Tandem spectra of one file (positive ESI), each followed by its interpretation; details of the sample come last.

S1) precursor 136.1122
mz 136.112 | y 1.00 | ann precursor; mz 121.089 | y 0.03 | ann C8H11N+•; mz 109.076 | y 0.03; mz 91.055 | y 0.07 | ann C7H7+ (loss of C2H7N)
What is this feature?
The ion is C9H14N+. RT = 38.1 min

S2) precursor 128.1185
mz 128.118 | y 0.15 | ann precursor; mz 111.092 | y 1.00 | ann C6H11N2+ (loss of NH3); mz 94.013 | y 0.10; mz 86.061 | y 0.07; mz 86.036 | y 0.08; mz 85.077 | y 0.10 | ann C4H9N2+ (loss of C2H5N); mz 85.008 | y 0.15; mz 70.066 | y 0.23 | ann C4H8N+ (loss of C2H6N2); mz 68.050 | y 0.06 | ann C4H6N+ (loss of C2H8N2); mz 58.066 | y 0.08 | ann C3H8N+ (loss of C3H6N2)
Annotation?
The ion is C6H14N3+. RT = 38.2 min.
Candidates for C6H13N3 [M+H]+, with the chance of each: 3-(3-aminopropylamino)propanenitrile, N#CCCNCCCN: 0.12 | (2-methyl-1,4,5,6-tetrahydropyrimidin-6-yl)methanamine, CC1=NCCC(CN)N1: 0.04 | not listed: 0.84

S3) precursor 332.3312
mz 332.331 | y 1.00 | ann precursor; mz 240.268 | y 0.26; mz 91.055 | y 0.72 | ann C7H7+; mz 58.066 | y 0.25 | ann C3H8N+
What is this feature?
Benzyl-dimethyl-tetradecylammonium, CCCCCCCCCCCCCC[N+](C)(C)Cc1ccccc1 or a close isomer (C23H42N, [M]+). Likely class: Benzene and substituted derivatives. RT = 38.2 min.
Candidates for C23H42N [M]+, with the chance of each: Benzyl-dimethyl-tetradecylammonium, CCCCCCCCCCCCCC[N+](C)(C)Cc1ccccc1: 0.96 | not listed: 0.04

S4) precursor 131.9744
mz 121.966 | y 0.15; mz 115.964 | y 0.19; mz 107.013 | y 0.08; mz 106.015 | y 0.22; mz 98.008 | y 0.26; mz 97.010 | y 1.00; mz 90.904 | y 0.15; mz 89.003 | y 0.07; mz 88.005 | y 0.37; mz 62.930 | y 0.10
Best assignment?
No annotation. RT = 38.4 min

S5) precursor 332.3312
mz 332.331 | y 0.99 | ann precursor; mz 240.269 | y 0.31 | ann C16H34N+ (loss of C7H8); mz 206.028 | y 0.04; mz 170.927 | y 0.04; mz 91.055 | y 1.00 | ann C7H7+; mz 58.066 | y 0.36 | ann C3H8N+
What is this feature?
Benzyl-dimethyl-tetradecylammonium, CCCCCCCCCCCCCC[N+](C)(C)Cc1ccccc1 or a close isomer (C23H42N, [M]+). Likely class: Benzene and substituted derivatives. RT = 38.4 min.
Candidates for C23H42N [M]+, with the chance of each: Benzyl-dimethyl-tetradecylammonium, CCCCCCCCCCCCCC[N+](C)(C)Cc1ccccc1: 0.95 | not listed: 0.05

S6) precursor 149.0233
mz 149.024 | y 1.00 | ann precursor; mz 134.083 | y 0.02; mz 121.029 | y 0.20 | ann C7H5O2+ (loss of CO); mz 111.979 | y 0.02; mz 105.034 | y 0.05 | ann C7H5O+ (loss of CO2); mz 84.029 | y 0.02; mz 77.063 | y 0.02; mz 65.039 | y 0.04 | ann C5H5+ (loss of C3O3); mz 52.988 | y 0.02
What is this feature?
The ion is C8H5O3+. RT = 38.7 min

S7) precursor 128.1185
mz 128.119 | y 0.21 | ann precursor; mz 111.092 | y 1.00 | ann C6H11N2+ (loss of NH3); mz 94.013 | y 0.16; mz 86.036 | y 0.30; mz 85.077 | y 0.12 | ann C4H9N2+ (loss of C2H5N); mz 85.007 | y 0.28; mz 75.902 | y 0.06; mz 70.066 | y 0.24 | ann C4H8N+ (loss of C2H6N2); mz 58.066 | y 0.06 | ann C3H8N+ (loss of C3H6N2); mz 50.969 | y 0.05
What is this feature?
The ion is C6H14N3+. RT = 38.9 min.
Candidates for C6H13N3 [M+H]+, with the chance of each: 3-(3-aminopropylamino)propanenitrile, N#CCCNCCCN: 0.12 | (2-methyl-1,4,5,6-tetrahydropyrimidin-6-yl)methanamine, CC1=NCCC(CN)N1: 0.04 | not listed: 0.84

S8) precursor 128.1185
mz 128.118 | y 0.18 | ann precursor; mz 111.092 | y 1.00 | ann C6H11N2+ (loss of NH3); mz 100.088 | y 0.05 | ann C4H10N3+ (loss of C2H4); mz 86.061 | y 0.06; mz 86.035 | y 0.06; mz 85.077 | y 0.12 | ann C4H9N2+ (loss of C2H5N); mz 85.008 | y 0.05; mz 83.061 | y 0.06 | ann C4H7N2+ (loss of C2H7N); mz 70.066 | y 0.27 | ann C4H8N+ (loss of C2H6N2); mz 58.066 | y 0.08 | ann C3H8N+ (loss of C3H6N2)
Best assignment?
The ion is C6H14N3+. RT = 39.4 min.
Candidates for C6H13N3 [M+H]+, with the chance of each: 3-(3-aminopropylamino)propanenitrile, N#CCCNCCCN: 0.12 | (2-methyl-1,4,5,6-tetrahydropyrimidin-6-yl)methanamine, CC1=NCCC(CN)N1: 0.04 | not listed: 0.84

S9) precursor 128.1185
mz 128.118 | y 0.22 | ann precursor; mz 116.973 | y 0.06; mz 111.092 | y 1.00 | ann C6H11N2+ (loss of NH3); mz 94.013 | y 0.12; mz 86.061 | y 0.08; mz 86.036 | y 0.15; mz 85.076 | y 0.11 | ann C4H9N2+ (loss of C2H5N); mz 85.007 | y 0.21; mz 70.066 | y 0.26 | ann C4H8N+ (loss of C2H6N2); mz 58.066 | y 0.10 | ann C3H8N+ (loss of C3H6N2)
Best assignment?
The ion is C6H14N3+. RT = 39.6 min.
Candidates for C6H13N3 [M+H]+, with the chance of each: 3-(3-aminopropylamino)propanenitrile, N#CCCNCCCN: 0.12 | (2-methyl-1,4,5,6-tetrahydropyrimidin-6-yl)methanamine, CC1=NCCC(CN)N1: 0.04 | not listed: 0.84

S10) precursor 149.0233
mz 149.023 | y 1.00 | ann precursor; mz 129.941 | y 0.04; mz 121.040 | y 0.05; mz 121.029 | y 0.20 | ann C7H5O2+ (loss of CO); mz 108.027 | y 0.04; mz 105.034 | y 0.08 | ann C7H5O+ (loss of CO2); mz 87.994 | y 0.04; mz 67.030 | y 0.10; mz 65.060 | y 0.04; mz 65.040 | y 0.07 | ann C5H5+ (loss of C3O3)
What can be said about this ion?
The ion is C8H5O3+. RT = 39.7 min

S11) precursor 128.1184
mz 128.118 | y 0.23 | ann precursor; mz 111.092 | y 1.00 | ann C6H11N2+ (loss of NH3); mz 86.061 | y 0.08; mz 86.036 | y 0.20; mz 85.077 | y 0.10 | ann C4H9N2+ (loss of C2H5N); mz 85.007 | y 0.10; mz 83.061 | y 0.06 | ann C4H7N2+ (loss of C2H7N); mz 70.066 | y 0.24 | ann C4H8N+ (loss of C2H6N2); mz 68.050 | y 0.06 | ann C4H6N+ (loss of C2H8N2); mz 58.066 | y 0.07 | ann C3H8N+ (loss of C3H6N2)
Identity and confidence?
The ion is C6H14N3+. RT = 39.8 min.
Candidates for C6H13N3 [M+H]+, with the chance of each: 3-(3-aminopropylamino)propanenitrile, N#CCCNCCCN: 0.12 | (2-methyl-1,4,5,6-tetrahydropyrimidin-6-yl)methanamine, CC1=NCCC(CN)N1: 0.04 | not listed: 0.84

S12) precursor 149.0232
mz 149.023 | y 1.00 | ann precursor; mz 121.029 | y 0.24 | ann C7H5O2+ (loss of CO); mz 67.030 | y 0.14; mz 57.054 | y 0.03; mz 53.014 | y 0.03
What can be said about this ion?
The ion is C8H5O3+. RT = 39.9 min

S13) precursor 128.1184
mz 128.118 | y 0.21 | ann precursor; mz 111.092 | y 1.00 | ann C6H11N2+ (loss of NH3); mz 86.061 | y 0.07; mz 86.036 | y 0.09; mz 85.077 | y 0.11 | ann C4H9N2+ (loss of C2H5N); mz 83.061 | y 0.05 | ann C4H7N2+ (loss of C2H7N); mz 70.066 | y 0.23 | ann C4H8N+ (loss of C2H6N2); mz 58.066 | y 0.06 | ann C3H8N+ (loss of C3H6N2)
What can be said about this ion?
The ion is C6H14N3+. RT = 40.1 min.
Candidates for C6H13N3 [M+H]+, with the chance of each: (2-methyl-1,4,5,6-tetrahydropyrimidin-6-yl)methanamine, CC1=NCCC(CN)N1: 0.06 | 3-(3-aminopropylamino)propanenitrile, N#CCCNCCCN: 0.06 | not listed: 0.88

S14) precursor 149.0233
mz 149.023 | y 1.00 | ann precursor; mz 121.029 | y 0.17 | ann C7H5O2+ (loss of CO); mz 109.057 | y 0.04; mz 105.034 | y 0.05 | ann C7H5O+ (loss of CO2); mz 67.030 | y 0.05; mz 65.040 | y 0.06 | ann C5H5+ (loss of C3O3)
What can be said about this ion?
The ion is C8H5O3+. RT = 40.3 min

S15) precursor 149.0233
mz 149.023 | y 1.00 | ann precursor; mz 121.029 | y 0.16 | ann C7H5O2+ (loss of CO); mz 120.984 | y 0.04; mz 67.030 | y 0.10
Best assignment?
The ion is C8H5O3+. RT = 40.4 min

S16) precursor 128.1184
mz 128.118 | y 0.23 | ann precursor; mz 111.092 | y 1.00 | ann C6H11N2+ (loss of NH3); mz 100.087 | y 0.04 | ann C4H10N3+ (loss of C2H4); mz 86.061 | y 0.07; mz 86.036 | y 0.09; mz 85.077 | y 0.11 | ann C4H9N2+ (loss of C2H5N); mz 83.062 | y 0.04 | ann C4H7N2+ (loss of C2H7N); mz 70.066 | y 0.29 | ann C4H8N+ (loss of C2H6N2); mz 58.066 | y 0.07 | ann C3H8N+ (loss of C3H6N2)
Annotation?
The ion is C6H14N3+. RT = 40.7 min.
Candidates for C6H13N3 [M+H]+, with the chance of each: 3-(3-aminopropylamino)propanenitrile, N#CCCNCCCN: 0.12 | (2-methyl-1,4,5,6-tetrahydropyrimidin-6-yl)methanamine, CC1=NCCC(CN)N1: 0.04 | not listed: 0.84

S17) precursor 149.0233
mz 149.023 | y 1.00 | ann precursor; mz 121.029 | y 0.21 | ann C7H5O2+ (loss of CO); mz 105.033 | y 0.07 | ann C7H5O+ (loss of CO2); mz 67.030 | y 0.20
Best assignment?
The ion is C8H5O3+. RT = 41.0 min

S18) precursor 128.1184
mz 128.118 | y 0.22 | ann precursor; mz 111.092 | y 1.00 | ann C6H11N2+ (loss of NH3); mz 86.061 | y 0.09; mz 85.077 | y 0.12 | ann C4H9N2+ (loss of C2H5N); mz 70.066 | y 0.23 | ann C4H8N+ (loss of C2H6N2); mz 58.066 | y 0.07 | ann C3H8N+ (loss of C3H6N2)
Which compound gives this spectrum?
The ion is C6H14N3+. RT = 41.2 min.
Candidates for C6H13N3 [M+H]+, with the chance of each: (2-methyl-1,4,5,6-tetrahydropyrimidin-6-yl)methanamine, CC1=NCCC(CN)N1: 0.06 | 3-(3-aminopropylamino)propanenitrile, N#CCCNCCCN: 0.06 | not listed: 0.88

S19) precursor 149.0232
mz 149.023 | y 1.00 | ann precursor; mz 121.040 | y 0.04; mz 121.029 | y 0.18 | ann C7H5O2+ (loss of CO); mz 105.034 | y 0.05 | ann C7H5O+ (loss of CO2); mz 93.034 | y 0.04 | ann C6H5O+ (loss of C2O2); mz 92.014 | y 0.05; mz 67.030 | y 0.11; mz 65.983 | y 0.03
What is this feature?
The ion is C8H5O3+. RT = 41.4 min

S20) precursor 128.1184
mz 128.118 | y 0.20 | ann precursor; mz 111.092 | y 1.00 | ann C6H11N2+ (loss of NH3); mz 87.905 | y 0.07; mz 86.061 | y 0.10; mz 86.036 | y 0.08; mz 85.077 | y 0.10 | ann C4H9N2+ (loss of C2H5N); mz 85.007 | y 0.07; mz 70.066 | y 0.28 | ann C4H8N+ (loss of C2H6N2); mz 58.066 | y 0.07 | ann C3H8N+ (loss of C3H6N2)
Identity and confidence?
The ion is C6H14N3+. RT = 41.4 min.
Candidates for C6H13N3 [M+H]+, with the chance of each: 3-(3-aminopropylamino)propanenitrile, N#CCCNCCCN: 0.12 | (2-methyl-1,4,5,6-tetrahydropyrimidin-6-yl)methanamine, CC1=NCCC(CN)N1: 0.04 | not listed: 0.84

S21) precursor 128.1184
mz 128.118 | y 0.21 | ann precursor; mz 111.092 | y 1.00 | ann C6H11N2+ (loss of NH3); mz 86.061 | y 0.05; mz 86.035 | y 0.05; mz 85.077 | y 0.13 | ann C4H9N2+ (loss of C2H5N); mz 85.008 | y 0.05; mz 83.061 | y 0.06 | ann C4H7N2+ (loss of C2H7N); mz 75.921 | y 0.04; mz 70.066 | y 0.23 | ann C4H8N+ (loss of C2H6N2); mz 58.066 | y 0.05 | ann C3H8N+ (loss of C3H6N2)
Annotation?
The ion is C6H14N3+. RT = 41.6 min.
Candidates for C6H13N3 [M+H]+, with the chance of each: 2-(2-methyl-4,5-dihydroimidazol-1-yl)ethanamine, CC1=NCCN1CCN: 0.10 | not listed: 0.90

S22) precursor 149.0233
mz 149.023 | y 1.00 | ann precursor; mz 121.029 | y 0.14 | ann C7H5O2+ (loss of CO); mz 92.013 | y 0.03; mz 67.030 | y 0.13; mz 65.039 | y 0.05 | ann C5H5+ (loss of C3O3)
Which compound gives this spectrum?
The ion is C8H5O3+. RT = 41.9 min

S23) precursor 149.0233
mz 149.024 | y 1.00 | ann precursor; mz 121.029 | y 0.18 | ann C7H5O2+ (loss of CO); mz 92.014 | y 0.04; mz 67.030 | y 0.15; mz 65.040 | y 0.05 | ann C5H5+ (loss of C3O3)
Best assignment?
The ion is C8H5O3+. RT = 42.1 min

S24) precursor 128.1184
mz 128.119 | y 0.30 | ann precursor; mz 111.092 | y 1.00 | ann C6H11N2+ (loss of NH3); mz 88.956 | y 0.05; mz 86.061 | y 0.06; mz 86.036 | y 0.10; mz 85.077 | y 0.11 | ann C4H9N2+ (loss of C2H5N); mz 83.061 | y 0.09 | ann C4H7N2+ (loss of C2H7N); mz 70.066 | y 0.29 | ann C4H8N+ (loss of C2H6N2); mz 58.066 | y 0.06 | ann C3H8N+ (loss of C3H6N2); mz 51.964 | y 0.05
Which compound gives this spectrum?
The ion is C6H14N3+. RT = 42.4 min.
Candidates for C6H13N3 [M+H]+, with the chance of each: 3-(3-aminopropylamino)propanenitrile, N#CCCNCCCN: 0.12 | (2-methyl-1,4,5,6-tetrahydropyrimidin-6-yl)methanamine, CC1=NCCC(CN)N1: 0.04 | not listed: 0.84

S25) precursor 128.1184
mz 128.118 | y 0.25 | ann precursor; mz 116.972 | y 0.04; mz 111.092 | y 1.00 | ann C6H11N2+ (loss of NH3); mz 94.012 | y 0.05; mz 86.061 | y 0.07; mz 86.035 | y 0.05; mz 85.077 | y 0.18 | ann C4H9N2+ (loss of C2H5N); mz 83.061 | y 0.05 | ann C4H7N2+ (loss of C2H7N); mz 70.066 | y 0.26 | ann C4H8N+ (loss of C2H6N2); mz 58.066 | y 0.06 | ann C3H8N+ (loss of C3H6N2)
Best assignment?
The ion is C6H14N3+. RT = 42.7 min.
Candidates for C6H13N3 [M+H]+, with the chance of each: 3-(3-aminopropylamino)propanenitrile, N#CCCNCCCN: 0.12 | (2-methyl-1,4,5,6-tetrahydropyrimidin-6-yl)methanamine, CC1=NCCC(CN)N1: 0.04 | not listed: 0.84

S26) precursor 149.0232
mz 149.023 | y 1.00 | ann precursor; mz 121.029 | y 0.18 | ann C7H5O2+ (loss of CO); mz 92.012 | y 0.07; mz 75.028 | y 0.04; mz 67.030 | y 0.07
Best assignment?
The ion is C8H5O3+. May be an in-source fragment. RT = 42.7 min

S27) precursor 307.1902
mz 149.023 | y 1.00 | ann C8H5O3+; mz 85.102 | y 0.11 | ann C6H13+; mz 71.086 | y 0.10 | ann C5H11+; mz 57.071 | y 0.10 | ann C4H9+; mz 54.916 | y 0.05
What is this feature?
C18H27O4+; most likely C18H26O4 as [M+H]+. No structure assigned. Likely class: Benzene and substituted derivatives. RT = 43.1 min

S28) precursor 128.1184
mz 128.118 | y 0.15 | ann precursor; mz 116.972 | y 0.07; mz 111.092 | y 1.00 | ann C6H11N2+ (loss of NH3); mz 94.066 | y 0.07; mz 94.013 | y 0.09; mz 85.077 | y 0.14 | ann C4H9N2+ (loss of C2H5N); mz 85.008 | y 0.10; mz 84.081 | y 0.07 | ann C5H10N+ (loss of CH4N2); mz 83.061 | y 0.07 | ann C4H7N2+ (loss of C2H7N); mz 70.066 | y 0.27 | ann C4H8N+ (loss of C2H6N2)
Best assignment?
The ion is C6H14N3+. RT = 43.4 min.
Candidates for C6H13N3 [M+H]+, with the chance of each: 3-(3-aminopropylamino)propanenitrile, N#CCCNCCCN: 0.11 | (2-methyl-1,4,5,6-tetrahydropyrimidin-6-yl)methanamine, CC1=NCCC(CN)N1: 0.04 | not listed: 0.85

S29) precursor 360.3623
mz 360.362 | y 1.00 | ann precursor; mz 325.081 | y 0.04; mz 268.300 | y 0.28; mz 231.073 | y 0.04; mz 219.990 | y 0.04; mz 196.974 | y 0.04; mz 189.153 | y 0.04; mz 92.011 | y 0.06; mz 91.055 | y 0.48 | ann C7H7+; mz 58.066 | y 0.17 | ann C3H8N+
What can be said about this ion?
Cetalkonium, CCCCCCCCCCCCCCCC[N+](C)(C)Cc1ccccc1 or a close isomer (C25H46N, [M]+). Likely class: Benzene and substituted derivatives. RT = 43.4 min.
Candidates for C25H46N [M]+, with the chance of each: Cetalkonium, CCCCCCCCCCCCCCCC[N+](C)(C)Cc1ccccc1: 0.94 | not listed: 0.06

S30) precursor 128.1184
mz 128.118 | y 0.22 | ann precursor; mz 111.092 | y 1.00 | ann C6H11N2+ (loss of NH3); mz 86.061 | y 0.05; mz 85.077 | y 0.10 | ann C4H9N2+ (loss of C2H5N); mz 70.066 | y 0.33 | ann C4H8N+ (loss of C2H6N2)
What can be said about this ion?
The ion is C6H14N3+. RT = 43.6 min.
Candidates for C6H13N3 [M+H]+, with the chance of each: (2-methyl-1,4,5,6-tetrahydropyrimidin-6-yl)methanamine, CC1=NCCC(CN)N1: 0.06 | 3-(3-aminopropylamino)propanenitrile, N#CCCNCCCN: 0.06 | not listed: 0.88

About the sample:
MS platform: Q Exactive
This injection: run type: blank; method: iterative inclusion list acquisition
Title: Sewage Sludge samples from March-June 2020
